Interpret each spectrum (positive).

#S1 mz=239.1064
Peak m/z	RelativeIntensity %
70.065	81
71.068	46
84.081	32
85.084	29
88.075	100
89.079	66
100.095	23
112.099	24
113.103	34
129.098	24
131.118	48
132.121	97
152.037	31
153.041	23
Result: Best structure, with high confidence: 4-(2-Hydroxyethyl)-1-piperazineethanesulfonic acid, O=S(=O)(O)CCN1CCN(CCO)CC1 (C8H18N2O4S, [M+H]+). tR 1.1 min. Collision energy 45.
Annotated peaks: 152.037 C4H10NO3S+ loss of C4H9NO; 131.118 C6H15N2O+ from *N1CCN(CCO)CC1; 88.075 C4H10NO+ loss of C4H9NO3S; 84.081 C5H10N+ loss of C3H9NO4S; 70.065 C4H8N+ loss of C4H11NO4S
Possible structures for C8H18N2O4S [M+H]+ (probability): 4-(2-Hydroxyethyl)-1-piperazineethanesulfonic acid, O=S(=O)(O)CCN1CCN(CCO)CC1: 0.90; not listed: 0.10

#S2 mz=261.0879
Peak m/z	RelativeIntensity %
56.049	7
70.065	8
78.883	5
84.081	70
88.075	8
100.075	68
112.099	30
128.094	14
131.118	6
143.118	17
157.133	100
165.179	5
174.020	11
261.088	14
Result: Best structure, with high confidence: 4-(2-Hydroxyethyl)-1-piperazineethanesulfonic acid, O=S(=O)(O)CCN1CCN(CCO)CC1 (C8H18N2O4S, [M+Na]+). Class: Diazinanes. tR 1.2 min. Collision energy 45.
Annotated peaks: 261.088 C8H18N2NaO4S+ (precursor); 174.020 C4H9NNaO3S+ loss of C4H9NO; 157.133 C8H17N2O+ from *CCN1CCN(CCO)CC1; 143.118 C7H15N2O+ from *CN1CCN(CCO)CC1; 131.118 C6H15N2O+ from *N1CCN(CCO)CC1; 100.075 C5H10NO+ loss of C3H8NNaO3S; 88.075 C4H10NO+ loss of C4H8NNaO3S; 84.081 C5H10N+ loss of C3H8NNaO4S; 70.065 C4H8N+ loss of C4H10NNaO4S; 56.049 C3H6N+
Possible structures for C8H18N2O4S [M+Na]+ (probability): 4-(2-Hydroxyethyl)-1-piperazineethanesulfonic acid, O=S(=O)(O)CCN1CCN(CCO)CC1: 0.97; not listed: 0.03

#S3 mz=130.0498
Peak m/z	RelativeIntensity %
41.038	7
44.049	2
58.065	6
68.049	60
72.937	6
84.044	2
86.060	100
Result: The ion is C5H8NO3+. tR 1.2 min. Collision energy 35.
Annotated peaks: 86.060 C4H8NO+ loss of CO2; 68.049 C4H6N+ loss of CH2O3; 58.065 C3H8N+ loss of C2O3; 41.038 C3H5+ loss of C2H3NO3

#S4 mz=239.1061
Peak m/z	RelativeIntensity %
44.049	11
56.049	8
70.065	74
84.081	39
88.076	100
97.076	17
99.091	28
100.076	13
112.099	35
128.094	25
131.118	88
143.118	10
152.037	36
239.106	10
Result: C8H18N2O4S, seen as [M+H]+. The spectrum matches 4-(2-Hydroxyethyl)-1-piperazineethanesulfonic acid, O=S(=O)(O)CCN1CCN(CCO)CC1 (MSI level 2). (Organoheterocyclic compounds / Diazinanes). tR 1.2 min. Collision energy 45.
Annotated peaks: 239.106 C8H19N2O4S+ (precursor); 152.037 C4H10NO3S+ loss of C4H9NO; 143.118 C7H15N2O+ from *CN1CCN(CCO)CC1; 131.118 C6H15N2O+ from *N1CCN(CCO)CC1; 100.076 C5H10NO+ loss of C3H9NO3S; 99.091 C5H11N2+ loss of C3H8O4S; 97.076 C5H9N2+ loss of C3H10O4S; 88.076 C4H10NO+ loss of C4H9NO3S; 84.081 C5H10N+ loss of C3H9NO4S; 70.065 C4H8N+ loss of C4H11NO4S; 44.049 C2H6N+ loss of C6H13NO4S

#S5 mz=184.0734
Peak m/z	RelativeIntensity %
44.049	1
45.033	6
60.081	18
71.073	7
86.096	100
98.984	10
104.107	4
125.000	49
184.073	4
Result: [M+H]+, C5H14NO4P, C[N+](C)(C)CCOP(=O)([O-])O, Phosphocholine [level 2]. Compound class: Organonitrogen compounds. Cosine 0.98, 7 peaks. tR 1.2 min. Collision energy 35.
Annotated peaks: 184.073 C5H15NO4P+ (precursor); 125.000 C2H6O4P+ loss of C3H9N; 104.107 C5H14NO+ choline; 98.984 H4O4P+ loss of C5H11N; 86.096 C5H12N+ loss of H3PO4; 60.081 C3H10N+ protonated trimethylamine; 45.033 C2H5O+ loss of C3H10NO3P

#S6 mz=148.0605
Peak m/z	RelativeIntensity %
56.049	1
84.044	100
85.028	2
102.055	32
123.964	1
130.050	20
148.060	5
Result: [M+H]+ of glutamic acid (C5H9NO4); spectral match. NC(CCC(=O)O)C(=O)O. Belongs to Organic acids and derivatives > Carboxylic acids and derivatives. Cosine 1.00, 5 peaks. tR 1.3 min. Collision energy 20.
Annotated peaks: 148.060 C5H10NO4+ (precursor); 130.050 C5H8NO3+ loss of H2O; 102.055 C4H8NO2+ loss of CH2O2; 85.028 C4H5O2+ loss of CH5NO2; 84.044 C4H6NO+ loss of CH2O2 + H2O; 56.049 C3H6N+ loss of C2H4O4

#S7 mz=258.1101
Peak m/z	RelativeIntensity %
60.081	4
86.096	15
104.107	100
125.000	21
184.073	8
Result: [M+H]+, C8H20NO6P, C[N+](C)(C)CCOP(=O)([O-])OCC(O)CO, Glycero-3-phosphocholine [level 2]. Class: Lipids and lipid-like molecules / Glycerophospholipids. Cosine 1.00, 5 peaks. tR 1.3 min. Collision energy 35.
Annotated peaks: 184.073 C5H15NO4P+ loss of C3H6O2; 125.000 C2H6O4P+ loss of C6H15NO2; 104.107 C5H14NO+ loss of C3H7O5P; 86.096 C5H12N+ loss of C3H9O6P; 60.081 C3H10N+ loss of C5H11O6P

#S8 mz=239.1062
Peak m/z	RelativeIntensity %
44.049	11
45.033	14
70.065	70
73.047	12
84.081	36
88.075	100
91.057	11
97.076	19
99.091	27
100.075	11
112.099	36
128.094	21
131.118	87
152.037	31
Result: Putatively 4-(2-Hydroxyethyl)-1-piperazineethanesulfonic acid (C8H18N2O4S, [M+H]+): O=S(=O)(O)CCN1CCN(CCO)CC1. tR 1.3 min. Collision energy 45.
Annotated peaks: 152.037 C4H10NO3S+ loss of C4H9NO; 131.118 C6H15N2O+ from *N1CCN(CCO)CC1; 100.075 C5H10NO+ loss of C3H9NO3S; 99.091 C5H11N2+ loss of C3H8O4S; 97.076 C5H9N2+ loss of C3H10O4S; 88.075 C4H10NO+ loss of C4H9NO3S; 84.081 C5H10N+ loss of C3H9NO4S; 70.065 C4H8N+ loss of C4H11NO4S; 45.033 C2H5O+ loss of C6H14N2O3S; 44.049 C2H6N+ loss of C6H13NO4S

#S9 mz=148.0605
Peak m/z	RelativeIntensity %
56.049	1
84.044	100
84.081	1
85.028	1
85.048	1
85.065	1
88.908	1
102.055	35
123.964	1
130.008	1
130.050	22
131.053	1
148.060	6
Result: Level 2: glutamic acid | C5H9NO4 | [M+H]+ | OC(=O)C(N)CCC(=O)O. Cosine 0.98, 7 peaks. tR 1.3 min. Collision energy 20.
Annotated peaks: 148.060 C5H10NO4+ (precursor); 130.050 C5H8NO3+ loss of H2O; 102.055 C4H8NO2+ loss of CH2O2; 85.028 C4H5O2+ loss of CH5NO2; 84.044 C4H6NO+ loss of CH2O2 + H2O; 56.049 C3H6N+ loss of C2H4O4

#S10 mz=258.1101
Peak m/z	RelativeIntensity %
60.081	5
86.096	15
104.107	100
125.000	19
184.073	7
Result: Glycero-3-phosphocholine, C8H21NO6P, [M]+, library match (level 2). SMILES C[N+](C)(C)CCOP(=O)(O)OCC(O)CO. Belongs to Glycerophospholipids. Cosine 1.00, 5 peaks. tR 1.3 min. Collision energy 35.
Annotated peaks: 184.073 C5H15NO4P+ loss of C3H6O2; 125.000 C2H6O4P+ loss of C6H15NO2; 104.107 C5H14NO+ loss of C3H7O5P; 86.096 C5H12N+ loss of C3H9O6P; 60.081 C3H10N+ loss of C5H11O6P

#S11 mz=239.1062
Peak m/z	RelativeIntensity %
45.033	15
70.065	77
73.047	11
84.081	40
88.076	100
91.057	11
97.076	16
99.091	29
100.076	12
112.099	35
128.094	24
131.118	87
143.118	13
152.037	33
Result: Level 2: 4-(2-Hydroxyethyl)-1-piperazineethanesulfonic acid | C8H18N2O4S | [M+H]+ | O=S(=O)(O)CCN1CCN(CCO)CC1. tR 1.4 min. Collision energy 45.
Annotated peaks: 152.037 C4H10NO3S+ loss of C4H9NO; 143.118 C7H15N2O+ from *CN1CCN(CCO)CC1; 131.118 C6H15N2O+ from *N1CCN(CCO)CC1; 100.076 C5H10NO+ loss of C3H9NO3S; 99.091 C5H11N2+ loss of C3H8O4S; 97.076 C5H9N2+ loss of C3H10O4S; 88.076 C4H10NO+ loss of C4H9NO3S; 84.081 C5H10N+ loss of C3H9NO4S; 70.065 C4H8N+ loss of C4H11NO4S; 45.033 C2H5O+ loss of C6H14N2O3S

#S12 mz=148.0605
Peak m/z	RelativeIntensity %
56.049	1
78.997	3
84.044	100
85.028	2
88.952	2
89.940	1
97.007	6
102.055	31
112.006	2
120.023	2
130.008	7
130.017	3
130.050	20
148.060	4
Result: C5H9NO4, seen as [M+H]+. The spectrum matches glutamic acid, OC(=O)CCC(N)C(=O)O (MSI level 2). Compound class: Organic acids and derivatives > Carboxylic acids and derivatives. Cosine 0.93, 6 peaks. tR 1.4 min. Collision energy 20.
Annotated peaks: 148.060 C5H10NO4+ (precursor); 130.050 C5H8NO3+ loss of H2O; 102.055 C4H8NO2+ loss of CH2O2; 85.028 C4H5O2+ loss of CH5NO2; 84.044 C4H6NO+ loss of CH2O2 + H2O; 56.049 C3H6N+ loss of C2H4O4

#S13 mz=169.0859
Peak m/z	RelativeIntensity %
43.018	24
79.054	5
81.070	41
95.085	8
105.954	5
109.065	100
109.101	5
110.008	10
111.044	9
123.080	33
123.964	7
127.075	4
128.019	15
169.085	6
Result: Likely formula C9H12O3 ([M+H]+, ion C9H13O3+). tR 1.4 min. Collision energy 20.
Annotated peaks: 169.085 C9H13O3+ (precursor); 123.080 C8H11O+ loss of CH2O2; 111.044 C6H7O2+ loss of C3H6O; 109.065 C7H9O+ loss of C2H4O2; 95.085 C7H11+ loss of C2H2O3; 81.070 C6H9+ loss of C3H4O3; 79.054 C6H7+ loss of C3H6O3; 43.018 C2H3O+ loss of C7H10O2
Possible structures for C9H12O3 [M+H]+ (probability): 3-methyl-2-(3-oxobutyl)-2H-furan-5-one, CC(=O)CCC1OC(=O)C=C1C: 0.27; 3,5-dimethyl-5-(2-oxopropyl)furan-2-one, CC(=O)CC1(C)C=C(C)C(=O)O1: 0.14; CC(=O)CCC1=C(C)COC1=O (in silico): 0.05; not listed: 0.54

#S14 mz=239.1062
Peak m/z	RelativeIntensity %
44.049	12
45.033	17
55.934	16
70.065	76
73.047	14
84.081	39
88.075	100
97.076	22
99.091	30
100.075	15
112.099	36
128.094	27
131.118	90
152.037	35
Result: Level 3: C8H18N2O4S | [M+H]+ | 4-(2-Hydroxyethyl)-1-piperazineethanesulfonic acid or isomer | O=S(=O)(O)CCN1CCN(CCO)CC1. (Diazinanes). tR 1.5 min. Collision energy 45.
Annotated peaks: 152.037 C4H10NO3S+ loss of C4H9NO; 131.118 C6H15N2O+ loss of C2H4O3S; 100.075 C5H10NO+ loss of C3H9NO3S; 99.091 C5H11N2+ loss of C3H8O4S; 97.076 C5H9N2+ loss of C3H10O4S; 88.075 C4H10NO+ loss of C4H9NO3S; 84.081 C5H10N+ loss of C3H9NO4S; 70.065 C4H8N+ loss of C4H11NO4S; 45.033 C2H5O+ loss of C6H14N2O3S; 44.049 C2H6N+ loss of C6H13NO4S

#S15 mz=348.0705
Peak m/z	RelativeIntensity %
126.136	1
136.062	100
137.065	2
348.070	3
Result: The ion is C10H15N5O7P+. Possibly formed in the source. tR 1.6 min. Collision energy 20.
Annotated peaks: 348.070 C10H15N5O7P+ (precursor); 136.062 C5H6N5+

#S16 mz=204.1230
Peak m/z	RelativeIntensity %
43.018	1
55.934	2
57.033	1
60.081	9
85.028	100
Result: The ion is C9H18NO4+. tR 1.7 min. Collision energy 35.
Annotated peaks: 85.028 C4H5O2+ loss of C5H13NO2; 60.081 C3H10N+ loss of C6H8O4

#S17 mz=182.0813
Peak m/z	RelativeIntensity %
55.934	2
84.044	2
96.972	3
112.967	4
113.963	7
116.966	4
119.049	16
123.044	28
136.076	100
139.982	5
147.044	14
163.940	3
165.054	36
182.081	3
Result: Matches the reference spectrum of Tyrosine. Formula C9H11NO3, ion [M+H]+, structure c1(O)ccc(CC(N)C(=O)O)cc1. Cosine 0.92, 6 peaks. tR 2.0 min. Collision energy 20.
Annotated peaks: 182.081 C9H12NO3+ (precursor); 165.054 C9H9O3+ loss of NH3; 147.044 C9H7O2+ loss of H2O + NH3; 136.076 C8H10NO+ loss of CH2O2; 123.044 C7H7O2+ loss of C2H5NO; 119.049 C8H7O+ loss of CH5NO2

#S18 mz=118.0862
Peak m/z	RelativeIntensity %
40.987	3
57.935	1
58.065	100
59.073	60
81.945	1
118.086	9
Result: The ion is C5H12NO2+. Class: Carboxylic acids and derivatives. tR 2.4 min. Collision energy 45.
Annotated peaks: 118.086 C5H12NO2+ (precursor); 58.065 C3H8N+ loss of C2H4O2

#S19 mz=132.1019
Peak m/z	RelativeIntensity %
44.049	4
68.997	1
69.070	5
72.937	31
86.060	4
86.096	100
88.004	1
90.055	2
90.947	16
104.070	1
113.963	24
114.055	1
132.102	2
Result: Likely formula C6H13NO2 ([M+H]+, ion C6H14NO2+). tR 2.5 min. Collision energy 20.
Annotated peaks: 132.102 C6H14NO2+ (precursor); 86.096 C5H12N+ loss of CH2O2; 69.070 C5H9+ loss of CH5NO2; 44.049 C2H6N+ loss of C4H8O2
Possible structures for C6H13NO2 [M+H]+ (probability): Leucine, CC(C)CC(N)C(=O)O: 0.32; Isoleucine, CCC(C)C(N)C(=O)O: 0.14; not listed: 0.54

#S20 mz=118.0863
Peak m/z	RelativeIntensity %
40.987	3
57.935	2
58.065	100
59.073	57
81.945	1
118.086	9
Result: The ion is C5H12NO2+. tR 2.7 min. Collision energy 45.
Annotated peaks: 118.086 C5H12NO2+ (precursor); 58.065 C3H8N+ loss of C2H4O2

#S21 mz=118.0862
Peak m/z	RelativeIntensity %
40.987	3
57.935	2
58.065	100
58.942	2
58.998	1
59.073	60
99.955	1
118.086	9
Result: The ion is C5H12NO2+. Class: Carboxylic acids and derivatives. tR 3.0 min. Collision energy 45.
Annotated peaks: 118.086 C5H12NO2+ (precursor); 58.065 C3H8N+ loss of C2H4O2

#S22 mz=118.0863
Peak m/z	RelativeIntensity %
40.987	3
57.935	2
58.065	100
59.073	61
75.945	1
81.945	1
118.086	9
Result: The ion is C5H12NO2+. Class: Carboxylic acids and derivatives. tR 3.1 min. Collision energy 45.
Annotated peaks: 118.086 C5H12NO2+ (precursor); 58.065 C3H8N+ loss of C2H4O2

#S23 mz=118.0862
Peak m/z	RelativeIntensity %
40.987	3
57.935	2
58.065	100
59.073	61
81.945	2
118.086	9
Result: The ion is C5H12NO2+. Class: Carboxylic acids and derivatives. tR 3.6 min. Collision energy 45.
Annotated peaks: 118.086 C5H12NO2+ (precursor); 58.065 C3H8N+ loss of C2H4O2

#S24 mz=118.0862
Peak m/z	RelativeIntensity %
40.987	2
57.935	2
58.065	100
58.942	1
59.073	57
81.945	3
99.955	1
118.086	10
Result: The ion is C5H12NO2+. Class: Carboxylic acids and derivatives. tR 4.1 min. Collision energy 45.
Annotated peaks: 118.086 C5H12NO2+ (precursor); 58.065 C3H8N+ loss of C2H4O2

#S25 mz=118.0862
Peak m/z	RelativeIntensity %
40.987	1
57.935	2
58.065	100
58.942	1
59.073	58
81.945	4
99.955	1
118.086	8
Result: The ion is C5H12NO2+. Class: Carboxylic acids and derivatives. tR 4.5 min. Collision energy 45.
Annotated peaks: 118.086 C5H12NO2+ (precursor); 58.065 C3H8N+ loss of C2H4O2

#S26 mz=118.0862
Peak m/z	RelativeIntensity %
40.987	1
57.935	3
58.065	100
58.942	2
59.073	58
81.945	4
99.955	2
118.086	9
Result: The ion is C5H12NO2+. Class: Carboxylic acids and derivatives. tR 4.8 min. Collision energy 45.
Annotated peaks: 118.086 C5H12NO2+ (precursor); 58.065 C3H8N+ loss of C2H4O2

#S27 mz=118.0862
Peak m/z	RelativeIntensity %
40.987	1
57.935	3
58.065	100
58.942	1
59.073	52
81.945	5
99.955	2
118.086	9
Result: The ion is C5H12NO2+. tR 5.7 min. Collision energy 45.
Annotated peaks: 118.086 C5H12NO2+ (precursor); 58.065 C3H8N+ loss of C2H4O2

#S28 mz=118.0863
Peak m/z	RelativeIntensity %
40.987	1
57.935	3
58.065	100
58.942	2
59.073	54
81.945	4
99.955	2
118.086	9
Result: The ion is C5H12NO2+. Class: Carboxylic acids and derivatives. tR 5.8 min. Collision energy 45.
Annotated peaks: 118.086 C5H12NO2+ (precursor); 58.065 C3H8N+ loss of C2H4O2

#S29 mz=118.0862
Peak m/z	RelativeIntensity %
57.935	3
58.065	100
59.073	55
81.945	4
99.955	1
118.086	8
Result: The ion is C5H12NO2+. Class: Carboxylic acids and derivatives. tR 5.8 min. Collision energy 45.
Annotated peaks: 118.086 C5H12NO2+ (precursor); 58.065 C3H8N+ loss of C2H4O2

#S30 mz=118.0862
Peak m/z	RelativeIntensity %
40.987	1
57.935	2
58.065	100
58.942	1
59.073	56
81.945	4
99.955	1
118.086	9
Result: The ion is C5H12NO2+. Class: Carboxylic acids and derivatives. tR 7.8 min. Collision energy 45.
Annotated peaks: 118.086 C5H12NO2+ (precursor); 58.065 C3H8N+ loss of C2H4O2

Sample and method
Sample origin: Homo sapiens
Acquired on: Thermo Orbitrap Fusion Lumos Tribrid
Study design: CAR-T cells generated from leukapheresis products of short-term responder leukemia patients were cultured with or without rapamycin to transiently inhibit mTOR. Metabolomics tested how mTOR inhibition changes the CAR-T cell metabolome.
Treatment: untreated control
Material: CAR-T cells
Method: reversed-phase positive mode
Health: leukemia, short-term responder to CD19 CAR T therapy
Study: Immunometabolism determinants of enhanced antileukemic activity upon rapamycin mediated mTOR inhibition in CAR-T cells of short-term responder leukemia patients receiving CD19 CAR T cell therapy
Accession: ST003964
